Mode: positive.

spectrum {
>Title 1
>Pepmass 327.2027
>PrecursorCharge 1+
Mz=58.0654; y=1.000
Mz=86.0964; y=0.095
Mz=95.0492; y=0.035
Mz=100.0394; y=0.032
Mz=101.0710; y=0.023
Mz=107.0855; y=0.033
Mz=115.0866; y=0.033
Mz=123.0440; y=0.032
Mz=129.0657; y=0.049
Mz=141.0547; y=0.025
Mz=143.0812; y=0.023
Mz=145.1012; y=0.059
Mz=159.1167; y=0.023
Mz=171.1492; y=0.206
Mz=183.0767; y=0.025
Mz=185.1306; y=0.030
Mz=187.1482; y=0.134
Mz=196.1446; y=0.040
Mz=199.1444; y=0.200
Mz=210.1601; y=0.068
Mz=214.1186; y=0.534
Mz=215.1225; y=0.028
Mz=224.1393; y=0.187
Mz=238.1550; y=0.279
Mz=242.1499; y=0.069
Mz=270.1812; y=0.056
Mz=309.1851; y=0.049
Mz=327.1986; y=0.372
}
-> C15H27N4O4+; most likely C15H26N4O4 as [M+H]+. No structure assigned. Class: Carboxylic acids and derivatives. Retention 4.1 min.
Annotated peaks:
- 58.0654 C3H8N+
- 86.0964 C5H12N+
- 129.0657 C5H9N2O2+ (loss of C10H18N2O2)
- 145.1012 C11H13+ (loss of C4H14N4O4)
- 171.1492 C9H19N2O+ (loss of C6H8N2O3)
- 199.1444 C10H19N2O2+ (loss of C5H8N2O2)
- 210.1601 C11H20N3O+ (loss of C4H7NO3)
- 214.1186 C9H16N3O3+ (loss of C6H11NO)
- 224.1393 C11H18N3O2+ (loss of C4H9NO2)
- 238.1550 C12H20N3O2+ (loss of C3H7NO2)
- 242.1499 C11H20N3O3+ (loss of C4H7NO)
- 270.1812 C13H24N3O3+ (loss of C2H3NO)

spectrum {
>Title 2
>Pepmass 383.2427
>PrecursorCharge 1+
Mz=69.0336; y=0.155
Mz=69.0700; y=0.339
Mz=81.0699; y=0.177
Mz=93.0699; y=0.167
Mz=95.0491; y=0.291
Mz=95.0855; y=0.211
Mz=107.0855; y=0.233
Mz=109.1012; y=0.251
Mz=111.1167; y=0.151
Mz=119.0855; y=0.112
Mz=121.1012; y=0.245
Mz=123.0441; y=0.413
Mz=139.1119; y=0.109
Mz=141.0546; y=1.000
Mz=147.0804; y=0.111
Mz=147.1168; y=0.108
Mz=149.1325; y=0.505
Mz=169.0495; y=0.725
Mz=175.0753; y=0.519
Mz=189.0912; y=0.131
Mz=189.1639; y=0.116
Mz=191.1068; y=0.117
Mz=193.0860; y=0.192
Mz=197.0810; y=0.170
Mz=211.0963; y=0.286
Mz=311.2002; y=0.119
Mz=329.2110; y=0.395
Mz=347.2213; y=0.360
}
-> Composition C21H35O6+; not identified further. Retention 4.2 min.
Annotated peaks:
- 69.0336 C4H5O+
- 69.0700 C5H9+
- 81.0699 C6H9+
- 93.0699 C7H9+
- 95.0491 C6H7O+
- 95.0855 C7H11+
- 107.0855 C8H11+
- 109.1012 C8H13+
- 111.1167 C8H15+
- 119.0855 C9H11+
- 121.1012 C9H13+
- 123.0441 C7H7O2+
- 139.1119 C9H15O+
- 141.0546 C7H9O3+
- 147.0804 C10H11O+
- 147.1168 C11H15+
- 149.1325 C11H17+
- 169.0495 C8H9O4+
- 175.0753 C11H11O2+
- 189.0912 C12H13O2+ (loss of C9H22O4)
- 189.1639 C14H21+ (loss of C7H14O6)
- 191.1068 C12H15O2+ (loss of C9H20O4)
- 193.0860 C11H13O3+ (loss of C10H22O3)
- 197.0810 C10H13O4+ (loss of C11H22O2)
- 211.0963 C11H15O4+ (loss of C10H20O2)
- 311.2002 C21H27O2+ (loss of H8O4)
- 329.2110 C21H29O3+ (loss of 3 H2O)
- 347.2213 C21H31O4+ (loss of 2 H2O)

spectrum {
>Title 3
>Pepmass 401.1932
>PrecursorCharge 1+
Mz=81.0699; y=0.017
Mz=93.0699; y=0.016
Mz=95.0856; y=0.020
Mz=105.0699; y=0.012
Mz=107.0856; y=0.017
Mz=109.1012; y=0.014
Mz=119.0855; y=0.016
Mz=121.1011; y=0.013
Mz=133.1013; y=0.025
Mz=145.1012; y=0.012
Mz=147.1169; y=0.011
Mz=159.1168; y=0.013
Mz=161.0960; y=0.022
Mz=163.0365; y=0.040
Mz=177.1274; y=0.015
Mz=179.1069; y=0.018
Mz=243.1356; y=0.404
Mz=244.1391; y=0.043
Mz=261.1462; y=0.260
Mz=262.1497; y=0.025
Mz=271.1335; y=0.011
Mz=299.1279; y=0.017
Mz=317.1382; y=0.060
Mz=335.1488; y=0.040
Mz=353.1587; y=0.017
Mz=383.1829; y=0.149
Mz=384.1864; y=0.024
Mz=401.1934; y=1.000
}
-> C21H30NaO6+; most likely C21H30O6 as [M+Na]+. No structure assigned. Retention 4.2 min.
Annotated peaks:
- 81.0699 C6H9+
- 93.0699 C7H9+
- 95.0856 C7H11+
- 107.0856 C8H11+
- 133.1013 C10H13+
- 161.0960 C11H13O+
- 163.0365 C7H8NaO3+
- 179.1069 C11H15O2+
- 243.1356 C14H20NaO2+ (loss of C7H10O4)
- 261.1462 C14H22NaO3+ (loss of C7H8O3)
- 299.1279 C18H19O4+ (loss of C3H11NaO2)
- 317.1382 C18H21O5+ (loss of C3H9NaO)
- 335.1488 C18H23O6+ (loss of C3H7Na)
- 383.1829 C21H28NaO5+ (loss of H2O)
- 401.1934 C21H30NaO6+ precursor

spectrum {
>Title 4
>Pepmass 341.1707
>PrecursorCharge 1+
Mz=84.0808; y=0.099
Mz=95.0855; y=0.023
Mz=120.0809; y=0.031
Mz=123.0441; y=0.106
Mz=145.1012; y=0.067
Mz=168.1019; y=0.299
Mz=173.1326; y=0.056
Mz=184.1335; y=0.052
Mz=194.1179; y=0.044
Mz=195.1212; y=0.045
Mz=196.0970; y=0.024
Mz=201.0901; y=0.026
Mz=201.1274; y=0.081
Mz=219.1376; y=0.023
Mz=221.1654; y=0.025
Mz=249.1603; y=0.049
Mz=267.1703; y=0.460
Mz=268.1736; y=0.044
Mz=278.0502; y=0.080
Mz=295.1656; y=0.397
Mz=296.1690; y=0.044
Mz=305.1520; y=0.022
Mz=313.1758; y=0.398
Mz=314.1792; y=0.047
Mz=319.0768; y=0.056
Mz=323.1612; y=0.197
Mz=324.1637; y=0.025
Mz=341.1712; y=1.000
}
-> Composition C16H25N2O6+; not identified further. Retention 4.2 min.
Annotated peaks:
- 84.0808 C5H10N+
- 95.0855 C7H11+
- 120.0809 C8H10N+
- 123.0441 C7H7O2+
- 145.1012 C11H13+ (loss of C5H12N2O6)
- 168.1019 C9H14NO2+ (loss of C7H11NO4)
- 173.1326 C13H17+ (loss of C3H8N2O6)
- 184.1335 C10H18NO2+ (loss of C6H7NO4)
- 194.1179 C11H16NO2+ (loss of C5H9NO4)
- 196.0970 C10H14NO3+ (loss of C6H11NO3)
- 201.1274 C14H17O+ (loss of C2H8N2O5)
- 219.1376 C14H19O2+ (loss of C2H6N2O4)
- 221.1654 C13H21N2O+ (loss of C3H4O5)
- 249.1603 C14H21N2O2+ (loss of C2H4O4)
- 267.1703 C14H23N2O3+ (loss of C2H2O3)
- 295.1656 C15H23N2O4+ (loss of CH2O2)
- 313.1758 C15H25N2O5+ (loss of CO)
- 323.1612 C16H23N2O5+ (loss of H2O)
- 341.1712 C16H25N2O6+ precursor

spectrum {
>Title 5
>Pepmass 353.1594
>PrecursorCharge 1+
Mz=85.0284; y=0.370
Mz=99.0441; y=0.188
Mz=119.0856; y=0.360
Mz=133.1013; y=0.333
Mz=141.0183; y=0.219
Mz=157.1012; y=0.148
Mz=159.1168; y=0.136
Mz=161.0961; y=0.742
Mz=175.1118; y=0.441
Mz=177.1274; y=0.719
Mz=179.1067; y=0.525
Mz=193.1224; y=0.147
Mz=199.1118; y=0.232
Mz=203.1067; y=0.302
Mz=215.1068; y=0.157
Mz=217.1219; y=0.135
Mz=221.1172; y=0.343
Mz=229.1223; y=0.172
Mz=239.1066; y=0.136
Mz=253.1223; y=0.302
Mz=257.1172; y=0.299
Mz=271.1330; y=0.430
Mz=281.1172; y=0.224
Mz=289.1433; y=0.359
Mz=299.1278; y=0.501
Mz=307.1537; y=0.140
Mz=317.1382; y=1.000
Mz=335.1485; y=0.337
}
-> C18H25O7+; most likely C18H24O7 as [M+H]+. No structure assigned. Retention 4.2 min.
Annotated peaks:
- 85.0284 C4H5O2+
- 99.0441 C5H7O2+
- 119.0856 C9H11+
- 133.1013 C10H13+
- 141.0183 C6H5O4+
- 157.1012 C12H13+ (loss of C6H12O7)
- 159.1168 C12H15+ (loss of C6H10O7)
- 161.0961 C11H13O+ (loss of C7H12O6)
- 175.1118 C12H15O+ (loss of C6H10O6)
- 177.1274 C12H17O+ (loss of C6H8O6)
- 179.1067 C11H15O2+ (loss of C7H10O5)
- 193.1224 C12H17O2+ (loss of C6H8O5)
- 199.1118 C14H15O+ (loss of C4H10O6)
- 203.1067 C13H15O2+ (loss of C5H10O5)
- 215.1068 C14H15O2+ (loss of C4H10O5)
- 217.1219 C14H17O2+ (loss of C4H8O5)
- 221.1172 C13H17O3+ (loss of C5H8O4)
- 229.1223 C15H17O2+ (loss of C3H8O5)
- 239.1066 C16H15O2+ (loss of C2H10O5)
- 253.1223 C17H17O2+ (loss of CH8O5)
- 257.1172 C16H17O3+ (loss of C2H8O4)
- 271.1330 C17H19O3+ (loss of CH6O4)
- 281.1172 C18H17O3+ (loss of H8O4)
- 289.1433 C17H21O4+ (loss of CH2O2 + H2O)
- 299.1278 C18H19O4+ (loss of 3 H2O)
- 307.1537 C17H23O5+ (loss of CH2O2)
- 317.1382 C18H21O5+ (loss of 2 H2O)
- 335.1485 C18H23O6+ (loss of H2O)

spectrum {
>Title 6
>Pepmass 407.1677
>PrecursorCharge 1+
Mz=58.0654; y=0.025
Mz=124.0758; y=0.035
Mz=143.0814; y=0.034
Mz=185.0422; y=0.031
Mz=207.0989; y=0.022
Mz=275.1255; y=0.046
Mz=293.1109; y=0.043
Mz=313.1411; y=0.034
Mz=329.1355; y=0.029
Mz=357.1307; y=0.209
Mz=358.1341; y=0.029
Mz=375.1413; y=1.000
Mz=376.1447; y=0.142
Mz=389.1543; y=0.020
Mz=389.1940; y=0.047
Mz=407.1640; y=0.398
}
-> C19H28NaO8+; most likely C19H28O8 as [M+Na]+. No structure assigned. Retention 4.2 min.
Annotated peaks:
- 275.1255 C14H20NaO4+ (loss of C5H8O4)
- 375.1413 C18H24NaO7+ (loss of CH4O)
- 407.1640 C19H28NaO8+ precursor

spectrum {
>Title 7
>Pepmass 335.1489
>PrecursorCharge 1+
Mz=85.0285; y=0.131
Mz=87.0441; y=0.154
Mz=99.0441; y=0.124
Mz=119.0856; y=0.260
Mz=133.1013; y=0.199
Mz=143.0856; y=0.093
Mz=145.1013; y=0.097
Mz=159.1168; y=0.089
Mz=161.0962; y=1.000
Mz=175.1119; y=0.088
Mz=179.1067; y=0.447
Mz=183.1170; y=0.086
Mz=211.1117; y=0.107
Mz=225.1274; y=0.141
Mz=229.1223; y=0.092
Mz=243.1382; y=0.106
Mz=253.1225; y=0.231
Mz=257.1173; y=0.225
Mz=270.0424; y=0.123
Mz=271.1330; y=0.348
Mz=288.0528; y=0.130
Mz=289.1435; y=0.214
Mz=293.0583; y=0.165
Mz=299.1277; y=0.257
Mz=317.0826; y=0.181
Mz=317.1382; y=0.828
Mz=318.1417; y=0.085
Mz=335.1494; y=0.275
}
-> Composition C18H23O6+; not identified further. Retention 4.2 min.
Annotated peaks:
- 85.0285 C4H5O2+
- 87.0441 C4H7O2+
- 99.0441 C5H7O2+
- 119.0856 C9H11+
- 133.1013 C10H13+
- 143.0856 C11H11+ (loss of C7H12O6)
- 145.1013 C11H13+ (loss of C7H10O6)
- 159.1168 C12H15+ (loss of C6H8O6)
- 161.0962 C11H13O+ (loss of C7H10O5)
- 175.1119 C12H15O+ (loss of C6H8O5)
- 179.1067 C11H15O2+ (loss of C7H8O4)
- 183.1170 C14H15+ (loss of C4H8O6)
- 211.1117 C15H15O+ (loss of C3H8O5)
- 225.1274 C16H17O+ (loss of C2H6O5)
- 229.1223 C15H17O2+ (loss of C3H6O4)
- 243.1382 C16H19O2+ (loss of C2H4O4)
- 253.1225 C17H17O2+ (loss of CH6O4)
- 257.1173 C16H17O3+ (loss of C2H6O3)
- 271.1330 C17H19O3+ (loss of CH2O2 + H2O)
- 289.1435 C17H21O4+ (loss of CH2O2)
- 299.1277 C18H19O4+ (loss of 2 H2O)
- 317.1382 C18H21O5+ (loss of H2O)
- 335.1494 C18H23O6+ precursor

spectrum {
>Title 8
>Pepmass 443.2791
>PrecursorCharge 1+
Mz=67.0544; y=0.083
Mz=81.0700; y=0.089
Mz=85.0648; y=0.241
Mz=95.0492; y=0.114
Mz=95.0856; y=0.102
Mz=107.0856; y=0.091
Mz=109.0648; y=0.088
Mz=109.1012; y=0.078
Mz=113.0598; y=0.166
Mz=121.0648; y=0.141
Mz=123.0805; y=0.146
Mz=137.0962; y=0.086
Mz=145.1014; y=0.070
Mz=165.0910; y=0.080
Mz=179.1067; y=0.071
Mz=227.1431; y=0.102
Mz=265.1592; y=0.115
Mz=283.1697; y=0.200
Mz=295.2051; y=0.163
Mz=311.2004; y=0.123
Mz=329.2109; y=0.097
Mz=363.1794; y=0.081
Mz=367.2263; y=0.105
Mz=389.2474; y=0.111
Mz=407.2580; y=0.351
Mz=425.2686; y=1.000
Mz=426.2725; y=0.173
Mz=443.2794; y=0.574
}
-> Composition C27H39O5+; not identified further. Retention 4.2 min.
Annotated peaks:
- 67.0544 C5H7+
- 81.0700 C6H9+
- 85.0648 C5H9O+
- 95.0492 C6H7O+
- 95.0856 C7H11+
- 107.0856 C8H11+
- 109.0648 C7H9O+
- 109.1012 C8H13+
- 113.0598 C6H9O2+
- 121.0648 C8H9O+
- 123.0805 C8H11O+
- 137.0962 C9H13O+
- 145.1014 C11H13+
- 165.0910 C10H13O2+
- 179.1067 C11H15O2+
- 227.1431 C16H19O+
- 265.1592 C19H21O+ (loss of C8H18O4)
- 283.1697 C19H23O2+ (loss of C8H16O3)
- 295.2051 C21H27O+ (loss of C6H12O4)
- 311.2004 C21H27O2+ (loss of C6H12O3)
- 329.2109 C21H29O3+ (loss of C6H10O2)
- 367.2263 C24H31O3+ (loss of C3H8O2)
- 389.2474 C27H33O2+ (loss of 3 H2O)
- 407.2580 C27H35O3+ (loss of 2 H2O)
- 425.2686 C27H37O4+ (loss of H2O)
- 443.2794 C27H39O5+ precursor

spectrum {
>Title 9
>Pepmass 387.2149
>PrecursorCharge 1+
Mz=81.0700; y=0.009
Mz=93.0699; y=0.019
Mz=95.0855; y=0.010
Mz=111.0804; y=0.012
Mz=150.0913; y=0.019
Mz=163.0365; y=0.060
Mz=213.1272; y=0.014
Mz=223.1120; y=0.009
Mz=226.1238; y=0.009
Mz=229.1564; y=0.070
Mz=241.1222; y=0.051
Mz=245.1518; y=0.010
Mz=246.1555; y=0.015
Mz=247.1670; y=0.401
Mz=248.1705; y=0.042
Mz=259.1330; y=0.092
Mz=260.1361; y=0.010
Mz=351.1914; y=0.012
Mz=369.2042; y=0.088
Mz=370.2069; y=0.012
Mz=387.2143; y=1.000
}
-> C21H32NaO5+; most likely C21H32O5 as [M+Na]+. No structure assigned. Retention 4.2 min.
Annotated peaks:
- 93.0699 C7H9+
- 163.0365 C7H8NaO3+
- 229.1564 C14H22NaO+ (loss of C7H10O4)
- 247.1670 C14H24NaO2+ (loss of C7H8O3)
- 259.1330 C16H19O3+ (loss of C5H13NaO2)
- 369.2042 C21H30NaO4+ (loss of H2O)
- 387.2143 C21H32NaO5+ precursor

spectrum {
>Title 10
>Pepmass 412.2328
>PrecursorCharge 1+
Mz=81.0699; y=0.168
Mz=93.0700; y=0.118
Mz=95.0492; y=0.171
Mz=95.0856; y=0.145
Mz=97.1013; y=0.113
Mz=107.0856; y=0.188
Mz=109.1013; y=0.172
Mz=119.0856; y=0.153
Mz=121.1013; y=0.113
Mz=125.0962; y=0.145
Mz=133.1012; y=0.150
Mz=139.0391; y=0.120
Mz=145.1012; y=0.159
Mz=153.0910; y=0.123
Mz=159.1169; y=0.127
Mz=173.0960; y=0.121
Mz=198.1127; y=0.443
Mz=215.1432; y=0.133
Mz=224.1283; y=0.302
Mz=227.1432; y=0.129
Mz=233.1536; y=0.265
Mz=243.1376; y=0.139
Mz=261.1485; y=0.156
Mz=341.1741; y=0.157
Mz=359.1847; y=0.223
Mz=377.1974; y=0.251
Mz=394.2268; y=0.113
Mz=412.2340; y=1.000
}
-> Composition C21H34NO7+; not identified further. Retention 4.2 min.
Annotated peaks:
- 81.0699 C6H9+
- 93.0700 C7H9+
- 95.0492 C6H7O+
- 95.0856 C7H11+
- 97.1013 C7H13+
- 107.0856 C8H11+
- 109.1013 C8H13+
- 119.0856 C9H11+
- 121.1013 C9H13+
- 125.0962 C8H13O+
- 133.1012 C10H13+
- 139.0391 C7H7O3+
- 145.1012 C11H13+
- 153.0910 C9H13O2+
- 159.1169 C12H15+
- 173.0960 C12H13O+
- 198.1127 C10H16NO3+
- 215.1432 C15H19O+ (loss of C6H15NO6)
- 224.1283 C12H18NO3+ (loss of C9H16O4)
- 233.1536 C15H21O2+ (loss of C6H13NO5)
- 261.1485 C16H21O3+ (loss of C5H13NO4)
- 341.1741 C21H25O4+ (loss of H9NO3)
- 359.1847 C21H27O5+ (loss of 2 H2O + NH3)
- 377.1974 C21H29O6+ (loss of H2O + NH3)
- 412.2340 C21H34NO7+ precursor

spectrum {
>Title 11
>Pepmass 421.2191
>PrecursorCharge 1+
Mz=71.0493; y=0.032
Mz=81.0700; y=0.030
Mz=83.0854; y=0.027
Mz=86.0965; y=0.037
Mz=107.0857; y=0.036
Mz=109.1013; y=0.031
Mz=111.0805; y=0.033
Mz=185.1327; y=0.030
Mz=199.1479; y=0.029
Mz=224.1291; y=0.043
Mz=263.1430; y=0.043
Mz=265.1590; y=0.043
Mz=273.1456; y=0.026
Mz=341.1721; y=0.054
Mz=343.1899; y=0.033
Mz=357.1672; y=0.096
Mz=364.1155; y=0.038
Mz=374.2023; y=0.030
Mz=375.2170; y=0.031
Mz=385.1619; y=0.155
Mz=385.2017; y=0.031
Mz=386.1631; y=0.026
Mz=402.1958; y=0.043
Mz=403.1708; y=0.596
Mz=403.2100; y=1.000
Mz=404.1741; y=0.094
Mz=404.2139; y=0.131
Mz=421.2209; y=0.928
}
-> C21H34NaO7+; most likely C21H34O7 as [M+Na]+. No structure assigned. Retention 4.2 min.
Annotated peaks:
- 263.1430 C19H19O+ (loss of C2H15NaO6)
- 265.1590 C19H21O+ (loss of C2H13NaO6)
- 403.2100 C21H32NaO6+ (loss of H2O)
- 421.2209 C21H34NaO7+ precursor

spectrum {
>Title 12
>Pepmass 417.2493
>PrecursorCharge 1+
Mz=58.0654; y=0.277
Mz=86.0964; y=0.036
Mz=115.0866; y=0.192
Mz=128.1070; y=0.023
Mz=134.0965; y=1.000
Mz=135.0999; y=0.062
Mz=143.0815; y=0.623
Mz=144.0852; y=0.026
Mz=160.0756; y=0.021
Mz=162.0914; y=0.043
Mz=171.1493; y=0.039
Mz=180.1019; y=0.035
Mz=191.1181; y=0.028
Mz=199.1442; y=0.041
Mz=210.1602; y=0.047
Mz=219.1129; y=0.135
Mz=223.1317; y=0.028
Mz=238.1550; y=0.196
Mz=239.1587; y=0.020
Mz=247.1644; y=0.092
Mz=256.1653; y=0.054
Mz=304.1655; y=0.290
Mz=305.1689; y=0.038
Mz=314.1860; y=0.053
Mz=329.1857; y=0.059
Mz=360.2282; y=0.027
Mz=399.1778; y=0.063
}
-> C22H33N4O4+; most likely C22H32N4O4 as [M+H]+. No structure assigned. Class: Carboxylic acids and derivatives. Retention 4.2 min.
Annotated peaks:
- 58.0654 C3H8N+
- 115.0866 C5H11N2O+
- 134.0965 C9H12N+
- 143.0815 C6H11N2O2+
- 162.0914 C10H12NO+
- 199.1442 C10H19N2O2+
- 210.1602 C11H20N3O+
- 219.1129 C12H15N2O2+ (loss of C10H18N2O2)
- 238.1550 C12H20N3O2+ (loss of C10H13NO2)
- 256.1653 C12H22N3O3+ (loss of C10H11NO)
- 304.1655 C16H22N3O3+ (loss of C6H11NO)
- 314.1860 C18H24N3O2+ (loss of C4H9NO2)
- 329.1857 C19H25N2O3+ (loss of C3H8N2O)
Structure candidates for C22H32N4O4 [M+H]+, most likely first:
- CC(C)CC1N=C(O)C(C)N(C)C(=O)CN=C(O)C(Cc2ccccc2)N(C)C1=O, p=0.14
- CC(C)CC1NC(=O)C(Cc2ccccc2)N(C)C(=O)CNC(=O)C(C)N(C)C1=O (in silico), p=0.03
- not listed, p=0.83

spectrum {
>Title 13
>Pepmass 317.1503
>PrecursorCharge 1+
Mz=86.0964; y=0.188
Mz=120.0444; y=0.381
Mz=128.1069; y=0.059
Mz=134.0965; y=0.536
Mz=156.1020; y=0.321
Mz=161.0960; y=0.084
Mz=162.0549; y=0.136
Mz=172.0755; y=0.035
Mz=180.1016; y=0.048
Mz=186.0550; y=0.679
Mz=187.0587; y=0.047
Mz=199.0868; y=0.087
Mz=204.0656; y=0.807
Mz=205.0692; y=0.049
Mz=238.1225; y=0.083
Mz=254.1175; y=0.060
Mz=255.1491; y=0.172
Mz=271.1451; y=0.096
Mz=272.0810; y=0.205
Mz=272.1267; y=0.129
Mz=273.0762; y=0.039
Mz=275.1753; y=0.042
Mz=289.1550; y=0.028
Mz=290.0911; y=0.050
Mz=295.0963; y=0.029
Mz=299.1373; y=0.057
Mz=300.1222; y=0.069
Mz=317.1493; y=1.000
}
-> C17H21N2O4+; most likely C17H20N2O4 as [M+H]+. No structure assigned. Retention 4.2 min.
Annotated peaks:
- 86.0964 C5H12N+
- 120.0444 C7H6NO+ (loss of C10H15NO3)
- 128.1069 C7H14NO+ (loss of C10H7NO3)
- 134.0965 C9H12N+ (loss of C8H9NO4)
- 156.1020 C8H14NO2+ (loss of C9H7NO2)
- 161.0960 C11H13O+ (loss of C6H8N2O3)
- 162.0549 C9H8NO2+ (loss of C8H13NO2)
- 172.0755 C11H10NO+ (loss of C6H11NO3)
- 180.1016 C10H14NO2+ (loss of C7H7NO2)
- 186.0550 C11H8NO2+ (loss of C6H13NO2)
- 199.0868 C12H11N2O+ (loss of C5H10O3)
- 204.0656 C11H10NO3+ (loss of C6H11NO)
- 238.1225 C16H16NO+ (loss of CH5NO3)
- 254.1175 C16H16NO2+ (loss of CH5NO2)
- 255.1491 C16H19N2O+ (loss of CH2O3)
- 271.1451 C16H19N2O2+ (loss of CH2O2)
- 300.1222 C17H18NO4+ (loss of NH3)
- 317.1493 C17H21N2O4+ precursor

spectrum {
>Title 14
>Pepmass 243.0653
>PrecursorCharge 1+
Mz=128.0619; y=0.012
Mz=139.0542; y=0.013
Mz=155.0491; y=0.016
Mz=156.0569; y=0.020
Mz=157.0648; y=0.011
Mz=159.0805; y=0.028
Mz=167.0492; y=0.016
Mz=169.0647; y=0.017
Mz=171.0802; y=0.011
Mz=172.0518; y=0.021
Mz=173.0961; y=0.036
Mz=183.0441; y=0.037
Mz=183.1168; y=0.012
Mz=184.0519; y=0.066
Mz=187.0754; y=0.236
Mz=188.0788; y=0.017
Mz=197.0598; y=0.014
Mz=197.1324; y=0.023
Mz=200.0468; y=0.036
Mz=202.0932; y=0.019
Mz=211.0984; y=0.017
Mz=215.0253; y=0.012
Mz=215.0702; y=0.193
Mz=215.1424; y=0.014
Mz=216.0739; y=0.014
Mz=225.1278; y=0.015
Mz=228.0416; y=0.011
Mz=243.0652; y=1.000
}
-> C14H11O4+; most likely C14H10O4 as [M+H]+. No structure assigned. Retention 4.2 min.
Annotated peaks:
- 139.0542 C11H7+ (loss of C3H4O4)
- 155.0491 C11H7O+ (loss of C3H4O3)
- 157.0648 C11H9O+ (loss of C3H2O3)
- 159.0805 C11H11O+ (loss of C3O3)
- 167.0492 C12H7O+ (loss of C2H4O3)
- 169.0647 C12H9O+ (loss of C2H2O3)
- 171.0802 C12H11O+ (loss of C2O3)
- 183.0441 C12H7O2+ (loss of C2H4O2)
- 184.0519 C12H8O2+•
- 187.0754 C12H11O2+ (loss of C2O2)
- 197.0598 C13H9O2+ (loss of CH2O2)
- 200.0468 C12H8O3+•
- 215.0702 C13H11O3+ (loss of CO)
- 243.0652 C14H11O4+ precursor

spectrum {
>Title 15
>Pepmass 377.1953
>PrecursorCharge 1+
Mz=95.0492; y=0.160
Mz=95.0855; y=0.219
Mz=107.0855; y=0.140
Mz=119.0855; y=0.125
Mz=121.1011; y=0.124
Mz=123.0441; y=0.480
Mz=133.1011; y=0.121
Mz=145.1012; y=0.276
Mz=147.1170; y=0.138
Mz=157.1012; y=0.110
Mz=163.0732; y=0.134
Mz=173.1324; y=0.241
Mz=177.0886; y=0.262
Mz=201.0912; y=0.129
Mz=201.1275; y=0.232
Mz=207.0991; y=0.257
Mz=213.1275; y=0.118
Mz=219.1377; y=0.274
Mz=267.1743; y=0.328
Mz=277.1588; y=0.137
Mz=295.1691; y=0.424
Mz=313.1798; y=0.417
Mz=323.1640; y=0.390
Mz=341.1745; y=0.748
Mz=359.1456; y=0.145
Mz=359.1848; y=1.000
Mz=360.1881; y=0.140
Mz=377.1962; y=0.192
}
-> Composition C21H29O6+; not identified further. Class: Prenol lipids. Retention 4.2 min.
Annotated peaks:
- 95.0492 C6H7O+
- 95.0855 C7H11+
- 107.0855 C8H11+
- 119.0855 C9H11+
- 121.1011 C9H13+
- 123.0441 C7H7O2+
- 133.1011 C10H13+
- 145.1012 C11H13+
- 147.1170 C11H15+
- 157.1012 C12H13+
- 173.1324 C13H17+
- 201.0912 C13H13O2+ (loss of C8H16O4)
- 201.1275 C14H17O+ (loss of C7H12O5)
- 213.1275 C15H17O+ (loss of C6H12O5)
- 219.1377 C14H19O2+ (loss of C7H10O4)
- 267.1743 C19H23O+ (loss of C2H6O5)
- 277.1588 C20H21O+ (loss of CH8O5)
- 295.1691 C20H23O2+ (loss of CH6O4)
- 313.1798 C20H25O3+ (loss of CH2O2 + H2O)
- 323.1640 C21H23O3+ (loss of 3 H2O)
- 341.1745 C21H25O4+ (loss of 2 H2O)
- 359.1848 C21H27O5+ (loss of H2O)
- 377.1962 C21H29O6+ precursor

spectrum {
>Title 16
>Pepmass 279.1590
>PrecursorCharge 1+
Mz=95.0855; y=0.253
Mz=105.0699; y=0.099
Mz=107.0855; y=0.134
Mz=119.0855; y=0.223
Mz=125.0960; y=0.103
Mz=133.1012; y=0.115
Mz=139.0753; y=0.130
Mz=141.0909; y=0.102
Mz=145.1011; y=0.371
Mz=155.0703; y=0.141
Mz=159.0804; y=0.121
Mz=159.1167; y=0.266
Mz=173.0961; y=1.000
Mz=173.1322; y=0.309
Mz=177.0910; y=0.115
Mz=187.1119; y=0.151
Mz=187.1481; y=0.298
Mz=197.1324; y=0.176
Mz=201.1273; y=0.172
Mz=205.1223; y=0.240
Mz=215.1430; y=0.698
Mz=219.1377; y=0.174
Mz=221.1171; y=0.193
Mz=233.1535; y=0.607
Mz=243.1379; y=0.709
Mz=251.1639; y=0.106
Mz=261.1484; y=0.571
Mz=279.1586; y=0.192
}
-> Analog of Damsin (C=C1C(=O)OC2C1CCC(C)C1CCC(=O)C12C); mass difference +30.0106, +CH2O. 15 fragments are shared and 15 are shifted. Ion C16H23O4+, neutral C16H22O4. The formula is firmer than the structure. Retention 4.3 min.
Annotated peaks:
- 95.0855 C7H11+ (loss of C9H12O4)
- 105.0699 C8H9+ (loss of C8H14O4)
- 107.0855 C8H11+ (loss of C8H12O4)
- 119.0855 C9H11+ (loss of C7H12O4)
- 125.0960 C8H13O+ (loss of C8H10O3)
- 133.1012 C10H13+ (loss of C6H10O4)
- 139.0753 C8H11O2+ (loss of C8H12O2)
- 145.1011 C11H13+ (loss of C5H10O4)
- 159.0804 C11H11O+ (loss of C5H12O3)
- 159.1167 C12H15+ (loss of C4H8O4)
- 173.0961 C12H13O+ (loss of C4H10O3)
- 177.0910 C11H13O2+ (loss of C5H10O2)
- 187.1119 C13H15O+ (loss of C3H8O3)
- 187.1481 C14H19+ (loss of C2H4O4)
- 201.1273 C14H17O+ (loss of C2H6O3)
- 205.1223 C13H17O2+ (loss of C3H6O2)
- 215.1430 C15H19O+ (loss of CH2O2 + H2O)
- 219.1377 C14H19O2+ (loss of C2H4O2)
- 221.1171 C13H17O3+ (loss of C3H6O)
- 233.1535 C15H21O2+ (loss of CH2O2)
- 243.1379 C16H19O2+ (loss of 2 H2O)
- 261.1484 C16H21O3+ (loss of H2O)
- 279.1586 C16H23O4+ precursor

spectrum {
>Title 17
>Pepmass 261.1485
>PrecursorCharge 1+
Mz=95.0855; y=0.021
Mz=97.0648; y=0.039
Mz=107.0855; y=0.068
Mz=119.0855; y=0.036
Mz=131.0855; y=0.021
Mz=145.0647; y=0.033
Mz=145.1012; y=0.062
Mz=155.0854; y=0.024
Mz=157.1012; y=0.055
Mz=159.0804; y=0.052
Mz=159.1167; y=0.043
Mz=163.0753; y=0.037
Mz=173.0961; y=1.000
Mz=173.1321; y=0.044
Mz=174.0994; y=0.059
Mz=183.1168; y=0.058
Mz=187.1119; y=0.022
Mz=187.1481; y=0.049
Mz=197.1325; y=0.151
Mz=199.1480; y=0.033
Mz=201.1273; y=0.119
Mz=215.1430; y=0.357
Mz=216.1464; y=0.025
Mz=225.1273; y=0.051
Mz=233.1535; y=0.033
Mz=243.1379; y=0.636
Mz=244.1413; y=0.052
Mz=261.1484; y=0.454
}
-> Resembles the [M+H]+ spectrum of Terrecyclic Acid (C=C1C(=O)CC2C3CCC(C(=O)O)C12CC3(C)C, m/z 249.1485); the precursor differs by +C. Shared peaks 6, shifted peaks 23. That gives C16H20O3 ([M+H]+). Treat the relationship as a lead only. Co-elutes with scan 16, which gives this ion as a fragment: possibly formed in the source. Retention 4.3 min.
Annotated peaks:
- 95.0855 C7H11+ (loss of C9H10O3)
- 107.0855 C8H11+ (loss of C8H10O3)
- 119.0855 C9H11+ (loss of C7H10O3)
- 131.0855 C10H11+ (loss of C6H10O3)
- 145.0647 C10H9O+ (loss of C6H12O2)
- 145.1012 C11H13+ (loss of C5H8O3)
- 155.0854 C12H11+ (loss of C4H10O3)
- 157.1012 C12H13+ (loss of C4H8O3)
- 159.0804 C11H11O+ (loss of C5H10O2)
- 159.1167 C12H15+ (loss of C4H6O3)
- 163.0753 C10H11O2+ (loss of C6H10O)
- 173.0961 C12H13O+ (loss of C4H8O2)
- 173.1321 C13H17+ (loss of C3H4O3)
- 183.1168 C14H15+ (loss of C2H6O3)
- 187.1119 C13H15O+ (loss of C3H6O2)
- 187.1481 C14H19+ (loss of C2H2O3)
- 197.1325 C15H17+ (loss of CH2O2 + H2O)
- 199.1480 C15H19+ (loss of CH2O3)
- 201.1273 C14H17O+ (loss of C2H4O2)
- 215.1430 C15H19O+ (loss of CH2O2)
- 225.1273 C16H17O+ (loss of 2 H2O)
- 233.1535 C15H21O2+ (loss of CO)
- 243.1379 C16H19O2+ (loss of H2O)
- 261.1484 C16H21O3+ precursor

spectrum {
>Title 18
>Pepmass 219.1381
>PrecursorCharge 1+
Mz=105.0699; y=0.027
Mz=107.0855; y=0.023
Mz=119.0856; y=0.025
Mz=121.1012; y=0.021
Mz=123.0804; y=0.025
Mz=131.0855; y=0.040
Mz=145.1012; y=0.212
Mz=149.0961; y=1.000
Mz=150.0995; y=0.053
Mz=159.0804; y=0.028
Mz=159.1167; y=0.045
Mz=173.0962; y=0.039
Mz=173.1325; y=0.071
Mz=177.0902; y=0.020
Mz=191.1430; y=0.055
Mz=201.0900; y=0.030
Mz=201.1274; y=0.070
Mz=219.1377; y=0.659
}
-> Composition C14H19O2+; not identified further. Co-elutes with scan 15, which gives this ion as a fragment: possibly formed in the source. Retention 4.3 min.
Annotated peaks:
- 145.1012 C11H13+ (loss of C3H6O2)
- 149.0961 C10H13O+ (loss of C4H6O)
- 159.1167 C12H15+ (loss of C2H4O2)
- 173.1325 C13H17+ (loss of CH2O2)
- 191.1430 C13H19O+ (loss of CO)
- 201.1274 C14H17O+ (loss of H2O)
- 219.1377 C14H19O2+ precursor

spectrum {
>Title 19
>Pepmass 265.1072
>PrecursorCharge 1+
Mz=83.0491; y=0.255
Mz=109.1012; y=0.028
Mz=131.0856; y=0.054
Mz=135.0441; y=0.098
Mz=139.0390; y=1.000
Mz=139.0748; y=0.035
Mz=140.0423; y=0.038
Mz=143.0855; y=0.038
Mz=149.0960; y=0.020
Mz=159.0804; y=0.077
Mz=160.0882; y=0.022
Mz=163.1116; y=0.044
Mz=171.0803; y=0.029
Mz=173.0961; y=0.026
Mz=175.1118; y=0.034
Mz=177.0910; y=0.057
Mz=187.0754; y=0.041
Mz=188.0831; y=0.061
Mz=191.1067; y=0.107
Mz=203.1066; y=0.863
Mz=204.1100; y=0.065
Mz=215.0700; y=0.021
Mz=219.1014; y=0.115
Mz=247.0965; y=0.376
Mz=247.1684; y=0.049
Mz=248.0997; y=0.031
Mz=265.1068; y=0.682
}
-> Composition C14H17O5+; not identified further. Retention 4.3 min.
Annotated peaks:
- 83.0491 C5H7O+ (loss of C9H10O4)
- 131.0856 C10H11+ (loss of C4H6O5)
- 135.0441 C8H7O2+ (loss of C6H10O3)
- 139.0390 C7H7O3+ (loss of C7H10O2)
- 159.0804 C11H11O+ (loss of C3H6O4)
- 163.1116 C11H15O+ (loss of C3H2O4)
- 177.0910 C11H13O2+ (loss of C3H4O3)
- 187.0754 C12H11O2+ (loss of C2H6O3)
- 191.1067 C12H15O2+ (loss of C2H2O3)
- 203.1066 C13H15O2+ (loss of CH2O3)
- 219.1014 C13H15O3+ (loss of CH2O2)
- 247.0965 C14H15O4+ (loss of H2O)
- 265.1068 C14H17O5+ precursor

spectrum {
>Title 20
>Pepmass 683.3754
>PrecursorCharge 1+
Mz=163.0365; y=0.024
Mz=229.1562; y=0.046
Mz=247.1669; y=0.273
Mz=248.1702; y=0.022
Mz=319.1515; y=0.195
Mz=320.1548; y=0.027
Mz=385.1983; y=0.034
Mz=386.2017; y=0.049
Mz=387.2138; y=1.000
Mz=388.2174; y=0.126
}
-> No annotation. Retention 4.3 min.

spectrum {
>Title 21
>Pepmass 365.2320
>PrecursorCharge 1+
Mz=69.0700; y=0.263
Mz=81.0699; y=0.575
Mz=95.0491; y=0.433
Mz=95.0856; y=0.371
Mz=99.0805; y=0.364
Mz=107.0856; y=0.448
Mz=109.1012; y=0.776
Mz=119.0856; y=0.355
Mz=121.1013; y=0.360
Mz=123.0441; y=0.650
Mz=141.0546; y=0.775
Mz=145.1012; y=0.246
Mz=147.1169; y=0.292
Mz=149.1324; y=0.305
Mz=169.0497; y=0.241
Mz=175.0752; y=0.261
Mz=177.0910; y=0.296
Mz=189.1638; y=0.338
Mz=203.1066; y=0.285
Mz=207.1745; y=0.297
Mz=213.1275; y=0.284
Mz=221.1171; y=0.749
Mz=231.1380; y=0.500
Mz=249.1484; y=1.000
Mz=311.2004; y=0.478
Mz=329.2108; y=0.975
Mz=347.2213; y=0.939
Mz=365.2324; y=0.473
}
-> Composition C21H33O5+; not identified further. Class: Prenol lipids. Retention 4.3 min.
Annotated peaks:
- 69.0700 C5H9+
- 81.0699 C6H9+
- 95.0491 C6H7O+
- 95.0856 C7H11+
- 99.0805 C6H11O+
- 107.0856 C8H11+
- 109.1012 C8H13+
- 119.0856 C9H11+
- 121.1013 C9H13+
- 123.0441 C7H7O2+
- 141.0546 C7H9O3+
- 145.1012 C11H13+
- 147.1169 C11H15+
- 149.1324 C11H17+
- 169.0497 C8H9O4+ (loss of C13H24O)
- 175.0752 C11H11O2+ (loss of C10H22O3)
- 177.0910 C11H13O2+ (loss of C10H20O3)
- 189.1638 C14H21+ (loss of C7H12O5)
- 203.1066 C13H15O2+ (loss of C8H18O3)
- 207.1745 C14H23O+ (loss of C7H10O4)
- 221.1171 C13H17O3+ (loss of C8H16O2)
- 231.1380 C15H19O2+ (loss of C6H14O3)
- 249.1484 C15H21O3+ (loss of C6H12O2)
- 311.2004 C21H27O2+ (loss of 3 H2O)
- 329.2108 C21H29O3+ (loss of 2 H2O)
- 347.2213 C21H31O4+ (loss of H2O)
- 365.2324 C21H33O5+ precursor

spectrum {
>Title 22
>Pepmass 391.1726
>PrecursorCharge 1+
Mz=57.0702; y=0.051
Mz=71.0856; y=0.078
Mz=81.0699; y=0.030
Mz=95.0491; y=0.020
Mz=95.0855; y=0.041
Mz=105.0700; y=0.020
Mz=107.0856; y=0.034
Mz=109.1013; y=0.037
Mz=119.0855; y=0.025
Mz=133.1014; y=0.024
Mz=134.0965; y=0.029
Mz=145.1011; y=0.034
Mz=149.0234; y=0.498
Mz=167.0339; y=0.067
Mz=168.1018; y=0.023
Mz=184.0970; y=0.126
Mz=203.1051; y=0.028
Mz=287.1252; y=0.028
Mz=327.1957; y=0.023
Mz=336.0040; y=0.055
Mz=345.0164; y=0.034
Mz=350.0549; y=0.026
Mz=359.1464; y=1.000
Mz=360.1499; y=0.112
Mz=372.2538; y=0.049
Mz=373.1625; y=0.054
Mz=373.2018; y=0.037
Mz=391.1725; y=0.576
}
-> C19H28NaO7+; most likely C19H28O7 as [M+Na]+. No structure assigned. Retention 4.3 min.
Annotated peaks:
- 57.0702 C4H9+
- 71.0856 C5H11+
- 95.0855 C7H11+
- 149.0234 C8H5O3+
- 167.0339 C8H7O4+
- 359.1464 C18H24NaO6+ (loss of CH4O)
- 373.1625 C19H26NaO6+ (loss of H2O)
- 391.1725 C19H28NaO7+ precursor

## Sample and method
Organism or sample type: Alternaria
Instrument: Q Exactive
Material: fungal culture extract
Method: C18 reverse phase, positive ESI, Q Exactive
Time: 3 weeks
Extract: ethyl acetate
Title: Chemical and Genetic Fungal Diversity
